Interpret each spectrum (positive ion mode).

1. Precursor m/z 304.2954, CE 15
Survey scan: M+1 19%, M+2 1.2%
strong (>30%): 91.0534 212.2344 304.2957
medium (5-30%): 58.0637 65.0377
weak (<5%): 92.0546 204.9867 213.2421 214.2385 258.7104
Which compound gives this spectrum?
Benzododecinium, CCCCCCCCCCCC[N+](C)(C)Cc1ccccc1 or a close isomer (C21H38N, [M]+). Estimated probability 0.91. Retention time: 4.5 min.
Chance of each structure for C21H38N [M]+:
- Benzododecinium, CCCCCCCCCCCC[N+](C)(C)Cc1ccccc1, p=46%
- not listed, p=54%
Peak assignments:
- 58.0637 C3H8N+
- 65.0377 C5H5+
- 91.0534 C7H7+
- 212.2344 C14H30N+ (loss of C7H8)
- 304.2957 precursor

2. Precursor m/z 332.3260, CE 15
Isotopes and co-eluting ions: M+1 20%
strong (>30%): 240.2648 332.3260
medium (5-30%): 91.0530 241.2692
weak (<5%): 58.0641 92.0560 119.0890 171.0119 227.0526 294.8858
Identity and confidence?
Benzyl-dimethyl-tetradecylammonium, CCCCCCCCCCCCCC[N+](C)(C)Cc1ccccc1 or a close isomer (C23H42N, [M]+). Class: Benzene and substituted derivatives. Estimated probability 0.97. Retention time: 7.5 min.
Chance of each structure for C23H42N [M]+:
- Benzyl-dimethyl-tetradecylammonium, CCCCCCCCCCCCCC[N+](C)(C)Cc1ccccc1, p=97%
- not listed, p=3%
Peak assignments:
- 91.0530 C7H7+
- 240.2648 C16H34N+ (loss of C7H8)
- 332.3260 precursor

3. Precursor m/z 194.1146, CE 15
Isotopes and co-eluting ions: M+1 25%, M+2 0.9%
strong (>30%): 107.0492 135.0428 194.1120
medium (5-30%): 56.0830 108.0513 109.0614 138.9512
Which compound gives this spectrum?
Composition C11H16NO2+; not identified further. Estimated probability 0.90. Retention time: 7.7 min.
Peak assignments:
- 107.0492 C7H7O+ (loss of C4H9NO)
- 135.0428 C8H7O2+ (loss of C3H9N)

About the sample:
MS platform: Waters SYNAPT G2-S
